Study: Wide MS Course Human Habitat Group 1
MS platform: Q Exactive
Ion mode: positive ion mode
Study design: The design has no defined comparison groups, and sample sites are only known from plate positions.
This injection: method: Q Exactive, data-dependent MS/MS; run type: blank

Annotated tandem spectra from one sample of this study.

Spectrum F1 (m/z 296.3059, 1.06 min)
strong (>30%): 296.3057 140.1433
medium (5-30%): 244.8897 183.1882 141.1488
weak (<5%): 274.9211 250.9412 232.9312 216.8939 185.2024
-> Ion formula C18H38N3+; adduct and structure open.
Fragment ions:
296.3057 C18H38N3+ (precursor)
140.1433 C9H18N+

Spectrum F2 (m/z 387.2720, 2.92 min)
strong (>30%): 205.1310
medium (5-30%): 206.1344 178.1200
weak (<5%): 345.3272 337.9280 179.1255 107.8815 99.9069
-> Ion formula C20H36N4NaO2+; adduct and structure open.
Fragment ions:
205.1310 C10H18N2NaO+
178.1200 C9H17NNaO+

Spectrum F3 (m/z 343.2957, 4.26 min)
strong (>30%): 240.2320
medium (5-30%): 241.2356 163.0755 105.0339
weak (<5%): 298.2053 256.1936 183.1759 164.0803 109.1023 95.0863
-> Ion formula C19H39N2O3+; adduct and structure open.
Fragment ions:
240.2320 C15H30NO+
163.0755 C10H11O2+
105.0339 C7H5O+

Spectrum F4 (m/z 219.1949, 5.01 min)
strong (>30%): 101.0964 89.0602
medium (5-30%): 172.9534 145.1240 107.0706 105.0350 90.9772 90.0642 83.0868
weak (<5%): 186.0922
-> Ion formula C12H27O3+; adduct and structure open. This ion alone may not settle the call.
Fragment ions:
107.0706 C4H11O3+
101.0964 C6H13O+
83.0868 C6H11+

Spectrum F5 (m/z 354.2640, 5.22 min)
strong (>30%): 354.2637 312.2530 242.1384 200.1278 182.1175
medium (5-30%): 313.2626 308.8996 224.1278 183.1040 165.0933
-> Ion formula C20H36NO4+; adduct and structure open.
Fragment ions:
354.2637 C20H36NO4+ (precursor)
242.1384 C12H20NO4+
224.1278 C12H18NO3+
200.1278 C10H18NO3+
183.1040 C13H13N+•
182.1175 C10H16NO2+

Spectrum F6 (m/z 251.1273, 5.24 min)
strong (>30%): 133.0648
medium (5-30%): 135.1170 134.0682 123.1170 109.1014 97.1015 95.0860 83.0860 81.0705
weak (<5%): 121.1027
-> Ion formula C14H19O4+; adduct and structure open.
Fragment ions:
135.1170 C10H15+
133.0648 C9H9O+
123.1170 C9H15+
109.1014 C8H13+
97.1015 C7H13+
95.0860 C7H11+
83.0860 C6H11+
81.0705 C6H9+

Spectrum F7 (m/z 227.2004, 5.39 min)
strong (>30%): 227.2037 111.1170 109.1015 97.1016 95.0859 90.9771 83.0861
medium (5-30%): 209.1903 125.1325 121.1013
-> Likely formula C14H26O2 ([M+H]+, ion C14H27O2+).
Fragment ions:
227.2037 C14H27O2+ (precursor)
209.1903 C14H25O+ loss of H2O
125.1325 C9H17+
121.1013 C9H13+
111.1170 C8H15+
109.1015 C8H13+
97.1016 C7H13+
95.0859 C7H11+
83.0861 C6H11+
Possible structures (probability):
0.25 delta-Tetradecalactone, CCCCCCCCCC1CCCC(=O)O1 as [M+H]+
0.07 gamma-Tetradecalactone, CCCCCCCCCCC1CCC(=O)O1 as [M+H]+
0.06 hydroxytetradecanoate, CCCCCCCCCCCC(O)CC(=O)O as [M+H-H2O]+
0.62 other

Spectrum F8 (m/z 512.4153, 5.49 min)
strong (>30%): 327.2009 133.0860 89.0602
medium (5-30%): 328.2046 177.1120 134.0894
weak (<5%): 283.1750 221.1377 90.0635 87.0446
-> Likely formula C26H54O8 ([M+NH4]+, ion C26H58NO8+).
Fragment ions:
177.1120 C8H17O4+
133.0860 C6H13O3+
89.0602 C4H9O2+
Possible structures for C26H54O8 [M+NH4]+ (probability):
0.30 Dodecylheptaglycol, CCCCCCCCCCCCOCCOCCOCCOCCOCCOCCOCCO
0.05 CCCCCCCCCCC(C)OCCOCCOCCOCCOCCOCCOCCO (in silico)
0.65 other

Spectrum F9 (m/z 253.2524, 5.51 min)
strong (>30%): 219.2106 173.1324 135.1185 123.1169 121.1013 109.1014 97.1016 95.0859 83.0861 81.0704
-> Ion formula C17H33O+; adduct and structure open.
Fragment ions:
219.2106 C16H27+ loss of CH6O
123.1169 C9H15+
121.1013 C9H13+
109.1014 C8H13+
97.1016 C7H13+
95.0859 C7H11+
83.0861 C6H11+
81.0704 C6H9+

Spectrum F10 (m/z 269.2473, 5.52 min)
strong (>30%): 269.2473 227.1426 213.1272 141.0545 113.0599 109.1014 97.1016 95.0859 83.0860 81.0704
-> Ion formula C17H33O2+; adduct and structure open.
Fragment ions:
269.2473 C17H33O2+ (precursor)
113.0599 C6H9O2+
109.1014 C8H13+
97.1016 C7H13+
95.0859 C7H11+
83.0860 C6H11+
81.0704 C6H9+

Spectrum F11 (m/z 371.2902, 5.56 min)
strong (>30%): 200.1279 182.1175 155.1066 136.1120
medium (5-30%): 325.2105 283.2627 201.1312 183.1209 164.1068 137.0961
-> Likely formula C20H35NO4 ([M+NH4]+, ion C20H39N2O4+). Class: Fatty Acyls.
Fragment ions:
200.1279 C10H18NO3+
182.1175 C10H16NO2+
164.1068 C10H14NO+
155.1066 C9H15O2+
137.0961 C9H13O+
136.1120 C9H14N+

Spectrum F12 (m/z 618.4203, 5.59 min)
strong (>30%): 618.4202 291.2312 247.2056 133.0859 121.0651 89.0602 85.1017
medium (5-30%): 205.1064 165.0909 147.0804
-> Likely formula C32H56O10 ([M+NH4]+, ion C32H60NO10+).
Fragment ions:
618.4202 C32H60NO10+ (precursor)
247.2056 C17H27O+
165.0909 C10H13O2+
147.0804 C10H11O+
133.0859 C6H13O3+
121.0651 C8H9O+
89.0602 C4H9O2+
85.1017 C6H13+
Possible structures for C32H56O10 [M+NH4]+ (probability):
0.30 CCCCCCCCCc1ccc(OCCOCCOCCOCCOCCOCCOCCOCCC(=O)O)cc1
0.03 CCCCCCCCCc1ccc(OCCOCCOCCOCCOCCOCCOCCOCC(=O)OC)cc1
0.67 other

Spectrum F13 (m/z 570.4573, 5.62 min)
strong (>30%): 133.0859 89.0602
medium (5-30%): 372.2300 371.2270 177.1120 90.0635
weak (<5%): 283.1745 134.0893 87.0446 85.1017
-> Likely formula C29H60O9 ([M+NH4]+, ion C29H64NO9+).
Fragment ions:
177.1120 C8H17O4+
133.0859 C6H13O3+
89.0602 C4H9O2+
87.0446 C4H7O2+
Possible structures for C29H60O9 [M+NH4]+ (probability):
0.26 CCCCCCCCCCCC(C)OCCOCCOCCOCCOCCOCCOCCOCCO
0.14 CCCCCCCCCCCCCOCCOCCOCCOCCOCCOCCOCCOCCO
0.04 CCCCCCCCCCC(CC)OCCOCCOCCOCCOCCOCCOCCOCCO (in silico)
0.03 CCCCCCC(CCCCCC)OCCOCCOCCOCCOCCOCCOCCOCCO (in silico)
0.53 other

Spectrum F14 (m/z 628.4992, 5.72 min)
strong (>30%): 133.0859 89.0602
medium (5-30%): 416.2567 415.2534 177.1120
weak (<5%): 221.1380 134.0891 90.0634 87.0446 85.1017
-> Likely formula C32H66O10 ([M+NH4]+, ion C32H70NO10+).
Fragment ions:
177.1120 C8H17O4+
133.0859 C6H13O3+
89.0602 C4H9O2+
87.0446 C4H7O2+
Possible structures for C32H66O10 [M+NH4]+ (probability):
0.50 CCCCCCCCCCCCCCOCCOCCOCCOCCOCCOCCOCCOCCOCCO
0.50 other

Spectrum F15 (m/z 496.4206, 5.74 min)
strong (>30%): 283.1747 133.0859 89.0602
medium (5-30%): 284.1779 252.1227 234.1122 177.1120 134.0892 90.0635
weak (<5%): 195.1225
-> Likely formula C26H54O7 ([M+NH4]+, ion C26H58NO7+).
Fragment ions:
195.1225 C8H19O5+
Possible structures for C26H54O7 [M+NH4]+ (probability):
0.30 3,6,9,12,15,18-Hexaoxadotriacontan-1-ol, CCCCCCCCCCCCCCOCCOCCOCCOCCOCCOCCO
0.07 CCCCCCCCCCCCC(C)OCCOCCOCCOCCOCCOCCO (in silico)
0.63 other

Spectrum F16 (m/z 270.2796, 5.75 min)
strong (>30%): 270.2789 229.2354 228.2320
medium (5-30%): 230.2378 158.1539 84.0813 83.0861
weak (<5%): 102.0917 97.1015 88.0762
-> Likely formula C17H35NO ([M+H]+, ion C17H36NO+).
Fragment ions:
270.2789 C17H36NO+ (precursor)
228.2320 C14H30NO+ loss of C3H6
158.1539 C9H20NO+
102.0917 C5H12NO+
97.1015 C7H13+
84.0813 C5H10N+
83.0861 C6H11+

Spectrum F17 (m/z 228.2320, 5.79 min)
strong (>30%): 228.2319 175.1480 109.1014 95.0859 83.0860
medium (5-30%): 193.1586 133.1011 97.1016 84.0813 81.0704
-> Likely formula C14H29NO ([M+H]+, ion C14H30NO+).
Fragment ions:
228.2319 C14H30NO+ (precursor)
109.1014 C8H13+
97.1016 C7H13+
95.0859 C7H11+
84.0813 C5H10N+
83.0860 C6H11+
81.0704 C6H9+
Possible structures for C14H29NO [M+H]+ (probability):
0.26 2-aminotetradec-3-en-1-ol, CCCCCCCCCCC=CC(N)CO
0.74 other

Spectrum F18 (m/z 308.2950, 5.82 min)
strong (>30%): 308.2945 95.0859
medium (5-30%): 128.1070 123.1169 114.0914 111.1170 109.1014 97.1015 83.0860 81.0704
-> Ion formula C20H38NO+; adduct and structure open.
Fragment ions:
308.2945 C20H38NO+ (precursor)
128.1070 C7H14NO+
123.1169 C9H15+
114.0914 C6H12NO+
111.1170 C8H15+
109.1014 C8H13+
97.1015 C7H13+
95.0859 C7H11+
83.0860 C6H11+
81.0704 C6H9+

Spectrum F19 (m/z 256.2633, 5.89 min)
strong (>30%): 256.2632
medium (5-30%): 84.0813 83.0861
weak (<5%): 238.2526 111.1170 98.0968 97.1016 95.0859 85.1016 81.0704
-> Ion formula C16H34NO+; adduct and structure open.
Fragment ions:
256.2632 C16H34NO+ (precursor)
111.1170 C8H15+
98.0968 C6H12N+
97.1016 C7H13+
95.0859 C7H11+
85.1016 C6H13+
84.0813 C5H10N+
83.0861 C6H11+
81.0704 C6H9+

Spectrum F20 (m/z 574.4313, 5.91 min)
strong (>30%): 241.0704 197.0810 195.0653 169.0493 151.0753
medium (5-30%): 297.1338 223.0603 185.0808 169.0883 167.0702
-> Likely formula C31H56O8 ([M+NH4]+, ion C31H60NO8+).
Fragment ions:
297.1338 C15H21O6+
241.0704 C11H13O6+
223.0603 C11H11O5+
197.0810 C10H13O4+
195.0653 C10H11O4+
185.0808 C9H13O4+
169.0883 C12H11N+•
169.0493 C8H9O4+
167.0702 C9H11O3+
151.0753 C9H11O2+

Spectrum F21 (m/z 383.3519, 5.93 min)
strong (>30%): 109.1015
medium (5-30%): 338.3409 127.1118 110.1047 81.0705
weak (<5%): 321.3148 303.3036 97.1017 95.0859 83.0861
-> Likely formula C24H46O3 ([M+H]+, ion C24H47O3+).
Fragment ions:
127.1118 C8H15O+
109.1015 C8H13+
81.0705 C6H9+

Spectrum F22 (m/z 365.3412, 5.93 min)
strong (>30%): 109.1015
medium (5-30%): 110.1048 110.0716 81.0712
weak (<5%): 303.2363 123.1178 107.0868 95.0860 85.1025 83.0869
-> Ion formula C24H45O2+; adduct and structure open. This ion alone may not settle the call.
Fragment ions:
109.1015 C8H13+
95.0860 C7H11+

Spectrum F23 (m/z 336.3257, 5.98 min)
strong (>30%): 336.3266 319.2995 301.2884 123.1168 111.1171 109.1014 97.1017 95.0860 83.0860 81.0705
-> Likely formula C22H41NO ([M+H]+, ion C22H42NO+).
Fragment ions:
336.3266 C22H42NO+ (precursor)
319.2995 C22H39O+ loss of NH3
123.1168 C9H15+
111.1171 C8H15+
109.1014 C8H13+
97.1017 C7H13+
95.0860 C7H11+
83.0860 C6H11+
81.0705 C6H9+

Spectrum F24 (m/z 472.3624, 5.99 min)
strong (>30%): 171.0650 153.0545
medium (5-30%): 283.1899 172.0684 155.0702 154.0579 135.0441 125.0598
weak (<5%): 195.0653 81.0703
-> Likely formula C26H46O6 ([M+NH4]+, ion C26H50NO6+).
Fragment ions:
171.0650 C8H11O4+
155.0702 C8H11O3+
153.0545 C8H9O3+
135.0441 C8H7O2+
125.0598 C7H9O2+

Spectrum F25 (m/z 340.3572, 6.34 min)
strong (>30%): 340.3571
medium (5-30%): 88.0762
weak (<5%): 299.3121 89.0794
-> Ion formula C22H46NO+; adduct and structure open.
Fragment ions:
340.3571 C22H46NO+ (precursor)
88.0762 C4H10NO+
Possible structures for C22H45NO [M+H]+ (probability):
0.14 Docosanamide, CCCCCCCCCCCCCCCCCCCCCC(N)=O
0.86 other

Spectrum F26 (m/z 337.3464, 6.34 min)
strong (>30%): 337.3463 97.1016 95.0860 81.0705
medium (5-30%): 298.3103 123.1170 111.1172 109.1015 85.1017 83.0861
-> Ion formula probably C23H45O+.
Fragment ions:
337.3463 C23H45O+ (precursor)
123.1170 C9H15+
111.1172 C8H15+
109.1015 C8H13+
97.1016 C7H13+
95.0860 C7H11+
85.1017 C6H13+
83.0861 C6H11+
81.0705 C6H9+

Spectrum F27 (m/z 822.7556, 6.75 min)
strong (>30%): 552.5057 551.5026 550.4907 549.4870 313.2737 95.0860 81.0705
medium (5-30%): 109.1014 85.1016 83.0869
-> [M+NH4]+ of TG 48:1, C51H96O6 (rule-based lipid annotation). Sum composition; the individual chains are not resolved.
Fragment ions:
313.2737 C19H37O3+
109.1014 C8H13+
95.0860 C7H11+
85.1016 C6H13+
81.0705 C6H9+

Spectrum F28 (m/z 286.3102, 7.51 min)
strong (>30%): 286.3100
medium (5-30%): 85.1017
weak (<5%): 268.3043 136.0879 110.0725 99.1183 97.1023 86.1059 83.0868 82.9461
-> Ion formula C18H40NO+; adduct and structure open.
Fragment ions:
286.3100 C18H40NO+ (precursor)
97.1023 C7H13+
85.1017 C6H13+
